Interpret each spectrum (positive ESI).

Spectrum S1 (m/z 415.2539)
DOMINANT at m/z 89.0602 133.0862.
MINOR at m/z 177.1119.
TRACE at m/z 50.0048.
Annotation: Best structure, with high confidence: Nonaethylene glycol, OCCOCCOCCOCCOCCOCCOCCOCCOCCO (C18H38O10, [M+H]+). Confidence 0.92. tR 3.2 min.
Ranked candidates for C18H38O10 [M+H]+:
- Nonaethylene glycol, OCCOCCOCCOCCOCCOCCOCCOCCOCCO 0.92
- not listed 0.08
Annotated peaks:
- m/z 89.0602 C4H9O2+ (piece *CCOCCO)
- m/z 133.0862 C6H13O3+ (piece *CCOCCOCCO)
- m/z 177.1119 C8H17O4+ (piece *CCOCCOCCOCCO)

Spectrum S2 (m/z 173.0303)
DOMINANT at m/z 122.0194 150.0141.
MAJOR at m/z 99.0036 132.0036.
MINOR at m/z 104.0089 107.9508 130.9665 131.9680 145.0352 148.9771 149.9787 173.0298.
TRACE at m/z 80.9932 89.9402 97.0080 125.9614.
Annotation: No confident match or formula. tR 4.3 min.

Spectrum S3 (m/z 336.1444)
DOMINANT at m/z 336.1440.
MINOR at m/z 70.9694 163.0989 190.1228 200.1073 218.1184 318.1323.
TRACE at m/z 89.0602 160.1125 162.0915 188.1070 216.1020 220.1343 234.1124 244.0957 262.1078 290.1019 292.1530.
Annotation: C17H22NO6+; most likely C17H21NO6 as [M+H]+. No structure assigned. Confidence 0.90. tR 0.9 min.
Annotated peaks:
- m/z 89.0602 C4H9O2+
- m/z 160.1125 C11H14N+
- m/z 162.0915 C10H12NO+
- m/z 163.0989 C10H13NO+•
- m/z 188.1070 C12H14NO+
- m/z 190.1228 C12H16NO+
- m/z 200.1073 C13H14NO+
- m/z 216.1020 C13H14NO2+
- m/z 218.1184 C13H16NO2+
- m/z 220.1343 C13H18NO2+
- m/z 234.1124 C13H16NO3+
- m/z 244.0957 C11H16O6+•
- m/z 262.1078 C14H16NO4+
- m/z 336.1440 C17H22NO6+ (precursor)

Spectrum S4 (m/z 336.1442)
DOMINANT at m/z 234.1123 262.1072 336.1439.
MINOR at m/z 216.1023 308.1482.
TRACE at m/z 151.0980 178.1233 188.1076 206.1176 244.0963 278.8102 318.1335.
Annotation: C17H22NO6+; most likely C17H21NO6 as [M+H]+. No structure assigned. Confidence 0.83. tR 1.4 min.
Annotated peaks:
- m/z 188.1076 C12H14NO+
- m/z 216.1023 C13H14NO2+
- m/z 234.1123 C13H16NO3+
- m/z 262.1072 C14H16NO4+
- m/z 336.1439 C17H22NO6+ (precursor)

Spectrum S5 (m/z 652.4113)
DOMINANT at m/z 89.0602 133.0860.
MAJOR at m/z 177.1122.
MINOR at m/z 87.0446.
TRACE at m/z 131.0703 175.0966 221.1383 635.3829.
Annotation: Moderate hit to HO-PEG14-OH, OCCOCCOCCOCCOCCOCCOCCOCCOCCOCCOCCOCCOCCOCCO; C28H58O15 as [M+NH4]+. The formula is firmer than the structure. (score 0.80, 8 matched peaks). tR 3.6 min.
Annotated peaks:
- m/z 87.0446 C4H7O2+
- m/z 89.0602 C4H9O2+
- m/z 131.0703 C6H11O3+
- m/z 133.0860 C6H13O3+
- m/z 175.0966 C8H15O4+
- m/z 177.1122 C8H17O4+
- m/z 221.1383 C10H21O5+

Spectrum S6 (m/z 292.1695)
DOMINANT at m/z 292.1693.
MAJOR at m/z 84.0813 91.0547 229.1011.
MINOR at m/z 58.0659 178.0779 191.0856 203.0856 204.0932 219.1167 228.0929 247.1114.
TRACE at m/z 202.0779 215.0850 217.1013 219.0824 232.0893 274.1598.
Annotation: C20H22NO+; most likely C20H21NO as [M+H]+. No structure assigned. Confidence 0.92. tR 4.1 min.
Ranked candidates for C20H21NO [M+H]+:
- CN(C)CCC=C1c2ccccc2C2OC2c2ccccc21 0.24
- CN(C)CCC=C1c2ccccc2CC(=O)c2ccccc21 (in silico) 0.14
- not listed 0.62
Annotated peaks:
- m/z 58.0659 C3H8N+
- m/z 84.0813 C5H10N+
- m/z 91.0547 C7H7+
- m/z 178.0779 C14H10+•
- m/z 191.0856 C15H11+
- m/z 203.0856 C16H11+
- m/z 204.0932 C16H12+•
- m/z 217.1013 C17H13+
- m/z 219.1167 C17H15+
- m/z 229.1011 C18H13+
- m/z 274.1598 C20H20N+
- m/z 292.1693 C20H22NO+ (precursor)

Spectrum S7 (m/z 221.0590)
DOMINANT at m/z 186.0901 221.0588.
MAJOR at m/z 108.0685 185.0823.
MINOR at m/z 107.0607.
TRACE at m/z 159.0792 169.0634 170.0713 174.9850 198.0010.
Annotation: C10H10ClN4+; most likely C10H9ClN4 as [M+H]+. No structure assigned. Confidence 0.97. tR 1.3 min.
Ranked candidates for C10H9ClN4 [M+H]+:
- 4-N-(6-chloropyridazin-3-yl)benzene-1,4-diamine, Nc1ccc(Nc2ccc(Cl)nn2)cc1 0.15
- 4-N-(5-chloropyrimidin-2-yl)benzene-1,4-diamine, Nc1ccc(Nc2ncc(Cl)cn2)cc1 0.04
- Nc1ccc(Nc2nccc(Cl)n2)cc1 (in silico) 0.03
- not listed 0.78
Annotated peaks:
- m/z 107.0607 C6H7N2+
- m/z 108.0685 C6H8N2+•
- m/z 185.0823 C10H9N4+
- m/z 186.0901 C10H10N4+•
- m/z 221.0588 C10H10ClN4+ (precursor)

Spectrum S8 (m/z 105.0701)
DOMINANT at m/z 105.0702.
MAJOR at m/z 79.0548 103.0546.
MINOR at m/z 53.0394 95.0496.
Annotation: Ion formula C8H9+; adduct and structure open. Confidence 1.00. tR 4.7 min.
Annotated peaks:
- m/z 53.0394 C4H5+
- m/z 79.0548 C6H7+
- m/z 105.0702 C8H9+ (precursor)

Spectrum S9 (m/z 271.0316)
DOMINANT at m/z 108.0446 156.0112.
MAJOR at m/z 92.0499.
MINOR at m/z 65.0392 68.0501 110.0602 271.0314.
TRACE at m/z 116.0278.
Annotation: C9H10N4O2S2, seen as [M+H]+. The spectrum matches sulfamethizole, Cc1nnc(NS(=O)(=O)c2ccc(N)cc2)s1 (MSI level 2). No standard was run, so an isomer is possible. tR 3.0 min.
Annotated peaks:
- m/z 65.0392 C5H5+
- m/z 68.0501 C4H6N+
- m/z 92.0499 C6H6N+ (piece *c1ccc(N)cc1)
- m/z 108.0446 C6H6NO+
- m/z 110.0602 C6H8NO+
- m/z 116.0278 C3H6N3S+
- m/z 156.0112 C6H6NO2S+ (piece *S(=O)(=O)c1ccc(N)cc1)
- m/z 271.0314 C9H11N4O2S2+ (precursor)

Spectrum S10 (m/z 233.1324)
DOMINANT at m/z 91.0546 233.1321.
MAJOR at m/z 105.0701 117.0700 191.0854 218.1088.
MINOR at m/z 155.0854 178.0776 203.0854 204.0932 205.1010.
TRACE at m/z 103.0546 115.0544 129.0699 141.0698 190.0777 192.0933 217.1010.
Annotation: Ion formula C18H17+; adduct and structure open. Confidence 1.00. tR 4.7 min.
Annotated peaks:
- m/z 91.0546 C7H7+
- m/z 105.0701 C8H9+
- m/z 115.0544 C9H7+
- m/z 117.0700 C9H9+
- m/z 129.0699 C10H9+
- m/z 141.0698 C11H9+
- m/z 155.0854 C12H11+
- m/z 178.0776 C14H10+•
- m/z 191.0854 C15H11+
- m/z 203.0854 C16H11+
- m/z 204.0932 C16H12+•
- m/z 205.1010 C16H13+
- m/z 217.1010 C17H13+
- m/z 218.1088 C17H14+•
- m/z 233.1321 C18H17+ (precursor)

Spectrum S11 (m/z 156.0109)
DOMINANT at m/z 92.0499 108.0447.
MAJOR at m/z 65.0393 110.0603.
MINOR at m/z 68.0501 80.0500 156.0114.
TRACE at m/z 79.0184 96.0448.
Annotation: Ion formula C6H6NO2S+; adduct and structure open. Class: Benzene and substituted derivatives. Confidence 1.00. tR 3.4 min.
Annotated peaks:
- m/z 65.0393 C5H5+
- m/z 68.0501 C4H6N+
- m/z 80.0500 C5H6N+
- m/z 92.0499 C6H6N+
- m/z 108.0447 C6H6NO+
- m/z 156.0114 C6H6NO2S+ (precursor)

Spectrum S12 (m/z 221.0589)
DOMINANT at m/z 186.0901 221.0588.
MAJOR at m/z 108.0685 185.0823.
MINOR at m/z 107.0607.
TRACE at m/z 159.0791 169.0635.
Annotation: C10H10ClN4+; most likely C10H9ClN4 as [M+H]+. No structure assigned. Confidence 0.98. tR 3.4 min.
Ranked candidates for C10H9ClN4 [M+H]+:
- 4-N-(6-chloropyridazin-3-yl)benzene-1,4-diamine, Nc1ccc(Nc2ccc(Cl)nn2)cc1 0.18
- 4-N-(5-chloropyrimidin-2-yl)benzene-1,4-diamine, Nc1ccc(Nc2ncc(Cl)cn2)cc1 0.04
- Nc1ccc(Nc2nccc(Cl)n2)cc1 (in silico) 0.03
- not listed 0.75
Annotated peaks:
- m/z 107.0607 C6H7N2+
- m/z 108.0685 C6H8N2+•
- m/z 185.0823 C10H9N4+
- m/z 186.0901 C10H10N4+•
- m/z 221.0588 C10H10ClN4+ (precursor)

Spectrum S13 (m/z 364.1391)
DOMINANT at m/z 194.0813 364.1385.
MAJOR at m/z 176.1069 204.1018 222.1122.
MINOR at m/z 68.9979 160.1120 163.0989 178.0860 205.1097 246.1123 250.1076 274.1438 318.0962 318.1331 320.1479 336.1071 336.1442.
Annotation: Ion formula C18H22NO7+; adduct and structure open. Confidence 0.97. tR 4.6 min.
Annotated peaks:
- m/z 68.9979 C3HO2+
- m/z 160.1120 C11H14N+
- m/z 163.0989 C10H13NO+•
- m/z 176.1069 C11H14NO+
- m/z 178.0860 C10H12NO2+
- m/z 194.0813 C10H12NO3+
- m/z 204.1018 C12H14NO2+
- m/z 205.1097 C12H15NO2+•
- m/z 222.1122 C12H16NO3+
- m/z 246.1123 C14H16NO3+
- m/z 250.1076 C13H16NO4+
- m/z 274.1438 C16H20NO3+
- m/z 336.1442 C17H22NO6+
- m/z 364.1385 C18H22NO7+ (precursor)

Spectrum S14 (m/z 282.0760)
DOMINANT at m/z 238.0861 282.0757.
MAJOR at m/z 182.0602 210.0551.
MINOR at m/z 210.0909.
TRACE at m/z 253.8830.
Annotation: C16H12NO4+; most likely C16H11NO4 as [M+H]+. No structure assigned. Confidence 0.80. tR 0.7 min.
Annotated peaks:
- m/z 182.0602 C12H8NO+
- m/z 210.0551 C13H8NO2+
- m/z 238.0861 C15H12NO2+
- m/z 282.0757 C16H12NO4+ (precursor)

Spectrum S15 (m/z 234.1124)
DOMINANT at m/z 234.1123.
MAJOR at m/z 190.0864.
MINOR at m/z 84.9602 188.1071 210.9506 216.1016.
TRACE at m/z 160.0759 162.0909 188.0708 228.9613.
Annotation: Ion formula C13H16NO3+; adduct and structure open. Confidence 1.00. tR 4.6 min.
Ranked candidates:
- 6-hydroxy-2-[(2S)-2-hydroxypropyl]-1-methylquinolin-4-one, CC(O)Cc1cc(=O)c2cc(O)ccc2n1C as [M+H]+ 0.12
- CC1C=CCc2nc(O)c3c(c21)OCC(O)C3 as [M+H]+ 0.11
- O=C1CCc2c1c(CCCO)cn(CCO)c2=O as [M+H-H2O]+ 0.04
- not listed 0.73
Annotated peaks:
- m/z 160.0759 C10H10NO+
- m/z 162.0909 C10H12NO+
- m/z 188.0708 C11H10NO2+
- m/z 188.1071 C12H14NO+
- m/z 190.0864 C11H12NO2+
- m/z 216.1016 C13H14NO2+
- m/z 234.1123 C13H16NO3+ (precursor)

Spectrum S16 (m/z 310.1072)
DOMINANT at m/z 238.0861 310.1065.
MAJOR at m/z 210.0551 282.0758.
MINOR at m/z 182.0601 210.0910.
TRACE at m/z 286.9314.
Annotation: Best ion formula, uncertain: C18H16NO4+. Confidence 0.58. tR 3.2 min.
Annotated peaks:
- m/z 182.0601 C12H8NO+
- m/z 210.0551 C13H8NO2+
- m/z 238.0861 C15H12NO2+
- m/z 282.0758 C16H12NO4+
- m/z 310.1065 C18H16NO4+ (precursor)

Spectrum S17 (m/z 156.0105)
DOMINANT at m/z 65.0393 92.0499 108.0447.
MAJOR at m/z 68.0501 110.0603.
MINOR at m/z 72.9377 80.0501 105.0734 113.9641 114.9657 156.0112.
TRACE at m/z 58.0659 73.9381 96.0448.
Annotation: Best structure, with high confidence: Sulfanilic acid, Nc1ccc(S(=O)(=O)O)cc1 (C6H7NO3S, [M+H-H2O]+). Class: Benzene and substituted derivatives. Confidence 0.98. tR 3.0 min.
Ranked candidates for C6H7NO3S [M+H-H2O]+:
- Sulfanilic acid, Nc1ccc(S(=O)(=O)O)cc1 0.98
- not listed 0.02
Annotated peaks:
- m/z 65.0393 C5H5+
- m/z 68.0501 C4H6N+
- m/z 80.0501 C5H6N+
- m/z 92.0499 C6H6N+ (piece *c1ccc(N)cc1)
- m/z 96.0448 C5H6NO+
- m/z 108.0447 C6H6NO+
- m/z 113.9641 C3NO2S+
- m/z 156.0112 C6H6NO2S+ (precursor)

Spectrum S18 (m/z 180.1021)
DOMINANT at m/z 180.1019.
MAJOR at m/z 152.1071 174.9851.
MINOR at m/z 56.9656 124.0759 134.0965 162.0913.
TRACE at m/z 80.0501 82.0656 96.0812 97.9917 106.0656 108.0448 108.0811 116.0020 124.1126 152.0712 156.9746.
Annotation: Ion formula C10H14NO2+; adduct and structure open. Confidence 0.91. tR 2.7 min.
Annotated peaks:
- m/z 82.0656 C5H8N+
- m/z 96.0812 C6H10N+
- m/z 106.0656 C7H8N+
- m/z 108.0448 C6H6NO+
- m/z 108.0811 C7H10N+
- m/z 124.0759 C7H10NO+
- m/z 124.1126 C8H14N+
- m/z 134.0965 C9H12N+
- m/z 152.0712 C8H10NO2+
- m/z 152.1071 C9H14NO+
- m/z 162.0913 C10H12NO+
- m/z 180.1019 C10H14NO2+ (precursor)

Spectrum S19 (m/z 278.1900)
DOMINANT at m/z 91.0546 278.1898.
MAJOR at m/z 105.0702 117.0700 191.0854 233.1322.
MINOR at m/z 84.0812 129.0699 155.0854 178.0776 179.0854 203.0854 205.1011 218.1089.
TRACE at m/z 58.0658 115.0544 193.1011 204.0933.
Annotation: [M+H]+ of Amitriptyline (C20H23N); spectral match. CN(C)CCC=C1c2ccccc2CCc2ccccc21 No standard was run, so an isomer is possible. tR 4.7 min.
Annotated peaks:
- m/z 58.0658 C3H8N+ dimethyliminium
- m/z 84.0812 C5H10N+
- m/z 91.0546 C7H7+ benzyl/tropylium
- m/z 105.0702 C8H9+
- m/z 115.0544 C9H7+
- m/z 117.0700 C9H9+
- m/z 129.0699 C10H9+
- m/z 155.0854 C12H11+
- m/z 178.0776 C14H10+•
- m/z 179.0854 C14H11+
- m/z 191.0854 C15H11+
- m/z 193.1011 C15H13+
- m/z 205.1011 C16H13+ (piece *C=C1c2ccccc2CCc2ccccc21)
- m/z 218.1089 C17H14+•
- m/z 233.1322 C18H17+
- m/z 278.1898 C20H24N+ (precursor)

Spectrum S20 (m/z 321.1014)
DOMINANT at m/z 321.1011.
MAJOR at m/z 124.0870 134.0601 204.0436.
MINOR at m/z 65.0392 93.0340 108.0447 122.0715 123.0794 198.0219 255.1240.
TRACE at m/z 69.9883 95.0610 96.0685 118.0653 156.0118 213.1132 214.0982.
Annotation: Level 2: N4-Acetylsulfamethazine | C14H16N4O3S | [M+H]+ | CC(=O)Nc1ccc(S(=O)(=O)Nc2nc(C)cc(C)n2)cc1. tR 3.2 min.
Annotated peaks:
- m/z 65.0392 C5H5+
- m/z 93.0340 C6H5O+
- m/z 95.0610 C5H7N2+
- m/z 108.0447 C6H6NO+
- m/z 118.0653 C8H8N+
- m/z 122.0715 C6H8N3+ (piece *Nc1nc(C)cc(C)n1)
- m/z 123.0794 C6H9N3+•
- m/z 124.0870 C6H10N3+ (piece *Nc1nc(C)cc(C)n1)
- m/z 134.0601 C8H8NO+ (piece *c1ccc(NC(C)=O)cc1)
- m/z 156.0118 C6H6NO2S+
- m/z 198.0219 C8H8NO3S+ (piece *S(=O)(=O)c1ccc(NC(C)=O)cc1)
- m/z 213.1132 C12H13N4+
- m/z 214.0982 C12H12N3O+
- m/z 255.1240 C14H15N4O+
- m/z 321.1011 C14H17N4O3S+ (precursor)

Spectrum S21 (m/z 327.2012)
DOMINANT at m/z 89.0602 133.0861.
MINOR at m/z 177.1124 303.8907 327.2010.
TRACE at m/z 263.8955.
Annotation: Best structure, with high confidence: heptaethylene glycol, OCCOCCOCCOCCOCCOCCOCCO (C14H30O8, [M+H]+). Confidence 0.97. tR 2.8 min.
Ranked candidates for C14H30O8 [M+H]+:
- heptaethylene glycol, OCCOCCOCCOCCOCCOCCOCCO 0.97
- not listed 0.03
Annotated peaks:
- m/z 89.0602 C4H9O2+ (piece *CCOCCO)
- m/z 133.0861 C6H13O3+ (piece *CCOCCOCCO)
- m/z 177.1124 C8H17O4+ (piece *CCOCCOCCOCCO)
- m/z 327.2010 C14H31O8+ (precursor)

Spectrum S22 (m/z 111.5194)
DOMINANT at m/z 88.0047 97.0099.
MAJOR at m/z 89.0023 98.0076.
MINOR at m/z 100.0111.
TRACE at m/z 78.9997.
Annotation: Unknown. tR 4.8 min.

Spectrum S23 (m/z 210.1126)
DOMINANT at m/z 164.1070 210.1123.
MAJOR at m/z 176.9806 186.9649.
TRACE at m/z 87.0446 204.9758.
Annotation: Ion formula C11H16NO3+; adduct and structure open. Confidence 0.98. tR 0.5 min.
Annotated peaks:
- m/z 164.1070 C10H14NO+
- m/z 210.1123 C11H16NO3+ (precursor)

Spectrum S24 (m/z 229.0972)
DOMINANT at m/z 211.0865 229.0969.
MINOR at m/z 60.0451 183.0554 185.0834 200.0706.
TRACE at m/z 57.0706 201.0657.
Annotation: C13H13N2O2+; most likely C13H12N2O2 as [M+H]+. No structure assigned. Confidence 0.96. tR 2.6 min.
Ranked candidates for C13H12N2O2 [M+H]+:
- O=c1c(C=NO)cc2cccc3c2n1CCC3 0.50
- O=c1cc(C=NO)c2cccc3c2n1CCC3 0.04
- not listed 0.46
Annotated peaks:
- m/z 60.0451 C2H6NO+
- m/z 183.0554 C11H7N2O+
- m/z 185.0834 C12H11NO+•
- m/z 200.0706 C12H10NO2+
- m/z 211.0865 C13H11N2O+
- m/z 229.0969 C13H13N2O2+ (precursor)

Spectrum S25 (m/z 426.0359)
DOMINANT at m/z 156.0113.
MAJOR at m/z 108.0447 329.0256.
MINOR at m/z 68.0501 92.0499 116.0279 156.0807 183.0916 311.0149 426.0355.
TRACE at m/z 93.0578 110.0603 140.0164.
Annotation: C15H16N5O4S3+; most likely C15H15N5O4S3 as [M+H]+. No structure assigned. Confidence 1.00. tR 4.3 min.
Ranked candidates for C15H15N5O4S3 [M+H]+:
- Cc1nnc(NS(=O)(=O)c2ccc(NS(=O)(=O)c3ccc(N)cc3)cc2)s1 (in silico) 0.22
- not listed 0.78
Annotated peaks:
- m/z 68.0501 C4H6N+
- m/z 92.0499 C6H6N+
- m/z 108.0447 C6H6NO+
- m/z 110.0603 C6H8NO+
- m/z 116.0279 C3H6N3S+
- m/z 156.0113 C6H6NO2S+
- m/z 156.0807 C11H10N+
- m/z 329.0256 C10H11N5O4S2+•
- m/z 426.0355 C15H16N5O4S3+ (precursor)

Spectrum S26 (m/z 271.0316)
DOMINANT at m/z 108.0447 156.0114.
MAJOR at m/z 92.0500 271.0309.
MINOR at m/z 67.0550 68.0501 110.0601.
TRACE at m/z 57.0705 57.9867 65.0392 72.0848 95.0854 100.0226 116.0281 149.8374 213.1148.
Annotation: Level 2: sulfamethizole | C9H10N4O2S2 | [M+H]+ | Nc1ccc(S(=O)(=O)Nc2nnc(C)s2)cc1. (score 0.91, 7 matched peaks). tR 4.0 min.
Annotated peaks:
- m/z 65.0392 C5H5+
- m/z 68.0501 C4H6N+
- m/z 92.0500 C6H6N+ (piece *c1ccc(N)cc1)
- m/z 108.0447 C6H6NO+
- m/z 110.0601 C6H8NO+
- m/z 116.0281 C3H6N3S+
- m/z 156.0114 C6H6NO2S+ (piece *S(=O)(=O)c1ccc(N)cc1)
- m/z 271.0309 C9H11N4O2S2+ (precursor)

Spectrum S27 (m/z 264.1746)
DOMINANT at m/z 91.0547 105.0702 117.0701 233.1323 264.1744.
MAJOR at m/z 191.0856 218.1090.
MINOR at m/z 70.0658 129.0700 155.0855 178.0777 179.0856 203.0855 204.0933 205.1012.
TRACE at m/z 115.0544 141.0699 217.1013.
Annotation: Level 2: Nortriptyline | C19H21N | [M+H]+ | CNCCC=C1c2ccccc2CCc2ccccc21 A positional isomer or stereoisomer could give the same spectrum. tR 4.7 min.
Annotated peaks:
- m/z 70.0658 C4H8N+
- m/z 91.0547 C7H7+ benzyl/tropylium
- m/z 105.0702 C8H9+
- m/z 115.0544 C9H7+
- m/z 117.0701 C9H9+
- m/z 129.0700 C10H9+
- m/z 141.0699 C11H9+
- m/z 155.0855 C12H11+
- m/z 178.0777 C14H10+•
- m/z 179.0856 C14H11+
- m/z 191.0856 C15H11+
- m/z 205.1012 C16H13+ (piece *C=C1c2ccccc2CCc2ccccc21)
- m/z 218.1090 C17H14+•
- m/z 233.1323 C18H17+
- m/z 264.1744 C19H22N+ (precursor)

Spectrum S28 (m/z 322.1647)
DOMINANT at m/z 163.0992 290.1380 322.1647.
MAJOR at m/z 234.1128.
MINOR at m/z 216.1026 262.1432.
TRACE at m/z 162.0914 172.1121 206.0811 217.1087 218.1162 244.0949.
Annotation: Ion formula C17H24NO5+; adduct and structure open. Confidence 0.94. tR 2.9 min.
Annotated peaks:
- m/z 163.0992 C10H13NO+•
- m/z 206.0811 C11H12NO3+
- m/z 216.1026 C13H14NO2+
- m/z 234.1128 C13H16NO3+
- m/z 322.1647 C17H24NO5+ (precursor)

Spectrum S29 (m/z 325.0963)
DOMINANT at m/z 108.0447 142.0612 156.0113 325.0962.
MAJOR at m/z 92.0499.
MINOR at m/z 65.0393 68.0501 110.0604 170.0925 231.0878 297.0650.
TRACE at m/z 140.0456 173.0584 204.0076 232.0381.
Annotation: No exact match. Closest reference: sulfacytine, CCn1ccc(NS(=O)(=O)c2ccc(N)cc2)nc1=O ([M+H]+ 295.0859), shifted by +30.0106 (+CH2O). 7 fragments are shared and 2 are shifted. So [M+H]+ of C13H16N4O4S. Treat the relationship as a lead only. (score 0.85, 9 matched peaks). tR 4.6 min.
Annotated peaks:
- m/z 65.0393 C5H5+
- m/z 68.0501 C4H6N+
- m/z 92.0499 C6H6N+
- m/z 108.0447 C6H6NO+
- m/z 110.0604 C6H8NO+
- m/z 142.0612 C5H8N3O2+
- m/z 156.0113 C6H6NO2S+
- m/z 170.0925 C7H12N3O2+
- m/z 325.0962 C13H17N4O4S+ (precursor)

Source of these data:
Acquired on: Q Exactive
Run type: standard
Method: polar C18, positive mode, Q Exactive
Dataset: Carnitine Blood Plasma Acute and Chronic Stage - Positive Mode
